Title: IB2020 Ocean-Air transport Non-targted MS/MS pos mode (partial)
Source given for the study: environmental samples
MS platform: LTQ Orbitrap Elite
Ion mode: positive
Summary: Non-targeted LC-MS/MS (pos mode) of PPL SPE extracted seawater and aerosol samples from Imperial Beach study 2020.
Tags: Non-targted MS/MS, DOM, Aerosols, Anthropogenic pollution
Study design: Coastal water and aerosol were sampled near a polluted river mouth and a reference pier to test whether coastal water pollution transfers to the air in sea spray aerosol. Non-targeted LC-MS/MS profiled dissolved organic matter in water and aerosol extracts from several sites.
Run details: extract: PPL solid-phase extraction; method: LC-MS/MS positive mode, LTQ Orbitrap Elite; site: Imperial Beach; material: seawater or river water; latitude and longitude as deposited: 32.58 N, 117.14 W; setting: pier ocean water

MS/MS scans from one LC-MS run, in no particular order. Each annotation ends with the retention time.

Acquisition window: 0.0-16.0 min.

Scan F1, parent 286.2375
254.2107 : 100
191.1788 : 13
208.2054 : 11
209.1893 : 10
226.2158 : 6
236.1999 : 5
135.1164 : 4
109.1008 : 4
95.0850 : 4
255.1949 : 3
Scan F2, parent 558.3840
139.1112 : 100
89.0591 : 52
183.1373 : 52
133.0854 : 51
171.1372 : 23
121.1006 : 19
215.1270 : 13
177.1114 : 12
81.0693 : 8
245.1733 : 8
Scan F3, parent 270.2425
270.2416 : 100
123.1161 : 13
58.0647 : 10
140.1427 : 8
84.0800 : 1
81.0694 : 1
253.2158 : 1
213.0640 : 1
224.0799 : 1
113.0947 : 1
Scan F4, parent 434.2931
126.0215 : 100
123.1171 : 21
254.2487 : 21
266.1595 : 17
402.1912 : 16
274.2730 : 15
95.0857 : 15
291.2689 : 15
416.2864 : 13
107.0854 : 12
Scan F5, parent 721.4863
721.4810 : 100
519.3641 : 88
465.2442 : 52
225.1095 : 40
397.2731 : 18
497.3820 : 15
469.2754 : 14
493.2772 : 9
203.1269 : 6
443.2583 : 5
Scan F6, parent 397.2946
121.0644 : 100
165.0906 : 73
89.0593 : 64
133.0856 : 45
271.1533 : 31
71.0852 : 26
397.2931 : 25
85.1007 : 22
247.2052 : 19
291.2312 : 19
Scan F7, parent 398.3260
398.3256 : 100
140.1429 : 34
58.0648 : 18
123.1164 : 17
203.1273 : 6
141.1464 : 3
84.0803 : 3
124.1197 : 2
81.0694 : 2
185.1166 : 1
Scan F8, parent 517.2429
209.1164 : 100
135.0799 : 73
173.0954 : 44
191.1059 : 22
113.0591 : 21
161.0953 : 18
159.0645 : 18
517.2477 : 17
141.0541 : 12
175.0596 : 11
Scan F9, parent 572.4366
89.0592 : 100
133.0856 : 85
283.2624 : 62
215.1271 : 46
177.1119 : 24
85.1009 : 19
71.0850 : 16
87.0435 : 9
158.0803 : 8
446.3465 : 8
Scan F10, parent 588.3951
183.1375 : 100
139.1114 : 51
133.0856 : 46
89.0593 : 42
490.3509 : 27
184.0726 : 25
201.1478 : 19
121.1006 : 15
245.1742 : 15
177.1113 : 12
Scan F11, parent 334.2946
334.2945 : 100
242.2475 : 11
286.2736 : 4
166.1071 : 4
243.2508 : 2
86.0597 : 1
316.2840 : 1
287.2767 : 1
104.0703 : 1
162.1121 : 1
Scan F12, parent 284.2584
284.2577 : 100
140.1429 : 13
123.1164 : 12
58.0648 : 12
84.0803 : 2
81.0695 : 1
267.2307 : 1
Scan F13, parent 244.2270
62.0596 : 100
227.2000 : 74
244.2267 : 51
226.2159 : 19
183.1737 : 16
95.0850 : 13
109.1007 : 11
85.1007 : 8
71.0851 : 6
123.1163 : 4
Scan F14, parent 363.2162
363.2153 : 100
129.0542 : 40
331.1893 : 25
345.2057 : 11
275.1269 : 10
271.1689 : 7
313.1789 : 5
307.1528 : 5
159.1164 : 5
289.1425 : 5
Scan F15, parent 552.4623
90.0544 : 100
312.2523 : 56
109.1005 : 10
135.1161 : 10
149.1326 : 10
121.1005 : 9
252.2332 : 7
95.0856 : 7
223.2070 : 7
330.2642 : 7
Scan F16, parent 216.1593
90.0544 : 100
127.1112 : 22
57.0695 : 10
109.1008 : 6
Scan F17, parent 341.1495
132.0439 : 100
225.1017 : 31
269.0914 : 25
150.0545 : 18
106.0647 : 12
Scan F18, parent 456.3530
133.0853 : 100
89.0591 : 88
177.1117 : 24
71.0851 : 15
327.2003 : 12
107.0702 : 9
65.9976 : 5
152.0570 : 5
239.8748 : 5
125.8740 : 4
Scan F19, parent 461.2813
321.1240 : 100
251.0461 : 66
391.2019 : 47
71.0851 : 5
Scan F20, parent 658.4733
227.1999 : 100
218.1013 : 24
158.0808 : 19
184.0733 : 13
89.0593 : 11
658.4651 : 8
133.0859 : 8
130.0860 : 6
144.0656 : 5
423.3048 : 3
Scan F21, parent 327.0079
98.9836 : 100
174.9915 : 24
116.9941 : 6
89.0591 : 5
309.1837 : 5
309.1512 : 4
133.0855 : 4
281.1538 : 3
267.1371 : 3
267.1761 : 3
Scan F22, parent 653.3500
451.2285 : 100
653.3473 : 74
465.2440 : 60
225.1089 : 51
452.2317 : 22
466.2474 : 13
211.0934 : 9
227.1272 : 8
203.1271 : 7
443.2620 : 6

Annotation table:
F1 (286.2375): Likely formula C16H31NO3 ([M+H]+, ion C16H32NO3+). Estimated probability 0.98. It comes off at 536 s.
Peak formulas, by exact mass: 254.2107 C15H28NO2+ (loss of CH4O); 236.1999 C15H26NO+ (loss of CH6O2); 226.2158 C14H28NO+ (loss of C2H4O2); 209.1893 C14H25O+ (loss of C2H7NO2); 208.2054 C14H26N+ (loss of C2H6O3); 191.1788 C14H23+ (loss of C2H9NO3); 135.1164 C10H15+
F2 (558.3840): Likely formula C26H52O11 ([M+NH4]+, ion C26H56NO11+). It comes off at 453 s.
Possible structures for C26H52O11 [M+NH4]+ (probability): COC(=O)CCCCCCCCOCCOCCOCCOCCOCCOCCOCCOCCO (in silico): 0.14; other: 0.86
Peak formulas, by exact mass: 245.1733 C13H25O4+; 215.1270 C11H19O4+; 183.1373 C11H19O2+; 177.1114 C8H17O4+; 171.1372 C10H19O2+; 139.1112 C9H15O+; 133.0854 C6H13O3+; 121.1006 C9H13+; 89.0591 C4H9O2+; 81.0693 C6H9+
F3 (270.2425): Likely formula C16H31NO2 ([M+H]+, ion C16H32NO2+). It comes off at 378 s.
Possible structures for C16H31NO2 [M+H]+ (probability): heptanoic acid (2,2,6,6-tetramethyl-4-piperidinyl) ester, CCCCCCC(=O)OC1CC(C)(C)NC(C)(C)C1: 0.48; other: 0.52
Peak formulas, by exact mass: 270.2416 C16H32NO2+ (precursor); 253.2158 C16H29O2+ (loss of NH3); 140.1427 C9H18N+; 123.1161 C9H15+; 113.0947 C7H13O+; 84.0800 C5H10N+; 81.0694 C6H9+; 58.0647 C3H8N+
F4 (434.2931): Composition C22H44NO5S+; not identified further. It comes off at 433 s.
Possible structures for C22H45NO6S [M+H-H2O]+ (probability): CCCCCC(O)CCCCCCCCCC(O)CCCC(=O)NCCS(=O)(=O)O: 0.30; other: 0.70
Peak formulas, by exact mass: 274.2730 C16H36NO2+; 126.0215 C2H8NO3S+; 123.1171 C9H15+; 107.0854 C8H11+; 95.0857 C7H11+
F5 (721.4863): Likely formula C39H70O10 ([M+Na]+, ion C39H70NaO10+). Estimated probability 0.96. It comes off at 728 s.
Possible structures for C39H70O10 [M+Na]+ (probability): CCCCCCCCCCCCCCCC(=O)OCC(COC(=O)CCCCCCCC(=O)OC)OC(=O)CCCCCCCC(=O)OC (in silico): 0.16; CCCCCCCCCCCCCCCC(=O)OC(COC(=O)CCCCCCCC(=O)OC)COC(=O)CCCCCCCC(=O)OC (in silico): 0.05; other: 0.79
Peak formulas, by exact mass: 721.4810 C39H70NaO10+ (precursor); 519.3641 C29H52NaO6+; 497.3820 C29H53O6+; 469.2754 C23H42NaO8+; 465.2442 C23H38NaO8+; 225.1095 C10H18NaO4+; 203.1269 C10H19O4+
F6 (397.2946): Composition C23H41O5+; not identified further. It comes off at 598 s.
Peak formulas, by exact mass: 397.2931 C23H41O5+ (precursor); 291.2312 C19H31O2+; 271.1533 C14H23O5+; 247.2052 C17H27O+; 165.0906 C10H13O2+; 121.0644 C8H9O+; 85.1007 C6H13+; 71.0852 C5H11+
F7 (398.3260): Composition C23H44NO4+; not identified further. Estimated probability 1.00. It comes off at 482 s.
Peak formulas, by exact mass: 398.3256 C23H44NO4+ (precursor); 203.1273 C10H19O4+; 185.1166 C10H17O3+; 140.1429 C9H18N+; 123.1164 C9H15+; 84.0803 C5H10N+; 81.0694 C6H9+; 58.0648 C3H8N+
F8 (517.2429): Ion formula probably C28H37O9+. It comes off at 404 s.
Peak formulas, by exact mass: 209.1164 C12H17O3+; 191.1059 C12H15O2+; 175.0596 C7H11O5+; 173.0954 C12H13O+; 161.0953 C11H13O+; 159.0645 C7H11O4+; 141.0541 C7H9O3+; 135.0799 C9H11O+; 113.0591 C6H9O2+
F9 (572.4366): Likely formula C28H58O10 ([M+NH4]+, ion C28H62NO10+). Estimated probability 0.96. It comes off at 565 s.
Possible structures for C28H58O10 [M+NH4]+ (probability): CCCCCCCCCCOCCOCCOCCOCCOCCOCCOCCOCCOCCO: 0.49; CC(C)CCCCCCCOCCOCCOCCOCCOCCOCCOCCOCCOCCO: 0.04; other: 0.47
Peak formulas, by exact mass: 283.2624 C18H35O2+; 215.1271 C11H19O4+; 177.1119 C8H17O4+; 158.0803 C7H12NO3+; 133.0856 C6H13O3+; 89.0592 C4H9O2+; 87.0435 C4H7O2+; 85.1009 C6H13+; 71.0850 C5H11+
F10 (588.3951): Likely formula C27H54O12 ([M+NH4]+, ion C27H58NO12+). Estimated probability 0.95. It comes off at 381 s.
Peak formulas, by exact mass: 245.1742 C13H25O4+; 201.1478 C11H21O3+; 184.0726 C9H12O4+•; 183.1375 C11H19O2+; 177.1113 C8H17O4+; 139.1114 C9H15O+; 133.0856 C6H13O3+; 121.1006 C9H13+; 89.0593 C4H9O2+
F11 (334.2946): Likely formula C18H39NO4 ([M+H]+, ion C18H40NO4+). It comes off at 454 s.
Possible structures for C18H39NO4 [M+H]+ (probability): CCCCCCCCCCCC[N+]([O-])(CCO)CCOCCO (in silico): 0.12; 3-[2,3-dihydroxypropyl(dodecyl)amino]propane-1,2-diol, CCCCCCCCCCCCN(CC(O)CO)CC(O)CO: 0.11; other: 0.77
Peak formulas, by exact mass: 334.2945 C18H40NO4+ (precursor); 316.2840 C18H38NO3+ (loss of H2O); 286.2736 C17H36NO2+ (loss of CH4O2); 242.2475 C15H32NO+ (loss of C3H8O3); 166.1071 C6H16NO4+; 162.1121 C7H16NO3+; 104.0703 C4H10NO2+; 86.0597 C4H8NO+
F12 (284.2584): Likely formula C17H33NO2 ([M+H]+, ion C17H34NO2+). Estimated probability 0.99. It comes off at 396 s.
Possible structures for C17H33NO2 [M+H]+ (probability): (2,2,6,6-tetramethylpiperidin-4-yl) octanoate, CCCCCCCC(=O)OC1CC(C)(C)NC(C)(C)C1: 0.32; (2,2,6,6-tetramethylpiperidin-4-yl) 2-propylpentanoate, CCCC(CCC)C(=O)OC1CC(C)(C)NC(C)(C)C1: 0.03; other: 0.65
Peak formulas, by exact mass: 284.2577 C17H34NO2+ (precursor); 267.2307 C17H31O2+ (loss of NH3); 140.1429 C9H18N+; 123.1164 C9H15+; 84.0803 C5H10N+; 81.0695 C6H9+; 58.0648 C3H8N+
F13 (244.2270): [M+H]+, C14H29NO2, CCCCCCCCCCCC(=O)NCCO, N-lauroylethanolamine [level 2] Shorthand NAE 12:0. Chain, branch and double-bond positions are not determined. It comes off at 525 s.
Peak formulas, by exact mass: 244.2267 C14H30NO2+ (precursor); 227.2000 C14H27O2+ (loss of NH3); 226.2159 C14H28NO+ (loss of H2O); 183.1737 C12H23O+ (loss of C2H7NO); 123.1163 C9H15+; 109.1007 C8H13+; 95.0850 C7H11+; 85.1007 C6H13+; 71.0851 C5H11+; 62.0596 C2H8NO+
F14 (363.2162): Likely formula C21H30O5 ([M+H]+, ion C21H31O5+). Estimated probability 0.80. It comes off at 481 s.
Peak formulas, by exact mass: 363.2153 C21H31O5+ (precursor); 345.2057 C21H29O4+ (loss of H2O); 331.1893 C20H27O4+ (loss of CH4O); 313.1789 C20H25O3+ (loss of CH6O2); 307.1528 C17H23O5+ (loss of C4H8); 289.1425 C17H21O4+ (loss of C4H10O); 275.1269 C16H19O4+ (loss of C5H12O); 271.1689 C18H23O2+ (loss of C3H8O3); 159.1164 C12H15+; 129.0542 C6H9O3+
F15 (552.4623): Likely formula C33H61NO5 ([M+H]+, ion C33H62NO5+). Estimated probability 0.98. It comes off at 757 s.
Possible structures for C33H61NO5 [M+H]+ (probability): COC(=O)CNC(=O)CC(CCCCCCCCCC(C)C)OC(=O)CCC=CCCCCCCCC(C)C (in silico): 0.15; other: 0.85
Peak formulas, by exact mass: 312.2523 C18H34NO3+; 149.1326 C11H17+; 135.1161 C10H15+; 121.1005 C9H13+; 109.1005 C8H13+; 95.0856 C7H11+; 90.0544 C3H8NO2+
F16 (216.1593): Likely formula C11H21NO3 ([M+H]+, ion C11H22NO3+). Estimated probability 0.99. It comes off at 421 s.
Possible structures for C11H21NO3 [M+H]+ (probability): Ala-C8:0, CCCCCCCC(=O)NC(C)C(=O)O: 0.30; other: 0.70
Peak formulas, by exact mass: 127.1112 C8H15O+ (loss of C3H7NO2); 109.1008 C8H13+; 90.0544 C3H8NO2+; 57.0695 C4H9+
F17 (341.1495): Composition C19H21N2O4+; not identified further. Estimated probability 0.99. It comes off at 418 s.
Peak formulas, by exact mass: 269.0914 C15H13N2O3+ (loss of C4H8O); 225.1017 C14H13N2O+; 150.0545 C8H8NO2+; 132.0439 C8H6NO+; 106.0647 C7H8N+
F18 (456.3530): Likely formula C22H46O8 ([M+NH4]+, ion C22H50NO8+). It comes off at 515 s.
Possible structures for C22H46O8 [M+NH4]+ (probability): CCCCCCCCOCCOCCOCCOCCOCCOCCOCCO: 0.47; CCCCC(CC)COCCOCCOCCOCCOCCOCCOCCO: 0.09; other: 0.44
Peak formulas, by exact mass: 327.2003 C14H31O8+; 177.1117 C8H17O4+; 133.0853 C6H13O3+; 107.0702 C4H11O3+; 89.0591 C4H9O2+; 71.0851 C5H11+
F19 (461.2813): Likely formula C27H41O4P ([M+H]+, ion C27H42O4P+). Class: Organic phosphoric acids and derivatives. Estimated probability 0.94. It comes off at 823 s.
Peak formulas, by exact mass: 391.2019 C22H32O4P+ (loss of C5H10); 321.1240 C17H22O4P+; 251.0461 C12H12O4P+; 71.0851 C5H11+
F20 (658.4733): Composition C32H68NO12+; not identified further. It comes off at 586 s.
Peak formulas, by exact mass: 658.4651 C32H68NO12+ (precursor); 227.1999 C14H27O2+; 218.1013 C9H16NO5+; 184.0733 C9H12O4+•; 158.0808 C7H12NO3+; 133.0859 C6H13O3+; 89.0593 C4H9O2+
F21 (327.0079): Composition C9H19Cl3O4P+; not identified further. It comes off at 493 s.
Possible structures for C9H18Cl3O4P [M+H]+ (probability): Tris(1-chloro-2-propyl)phosphate, CC(CCl)OP(=O)(OC(C)CCl)OC(C)CCl: 0.28; bis(1-chloropropan-2-yl) 2-chloropropyl phosphate, CC(Cl)COP(=O)(OC(C)CCl)OC(C)CCl: 0.05; Tris(2-chloropropyl) phosphate, CC(Cl)COP(=O)(OCC(C)Cl)OCC(C)Cl: 0.04; other: 0.63
F22 (653.3500): Likely formula C32H54O12 ([M+Na]+, ion C32H54NaO12+). Estimated probability 0.99. It comes off at 582 s.
Peak formulas, by exact mass: 653.3473 C32H54NaO12+ (precursor); 465.2440 C23H38NaO8+; 451.2285 C22H36NaO8+; 443.2620 C23H39O8+; 227.1272 C12H19O4+; 225.1089 C10H18NaO4+; 211.0934 C9H16NaO4+; 203.1271 C10H19O4+
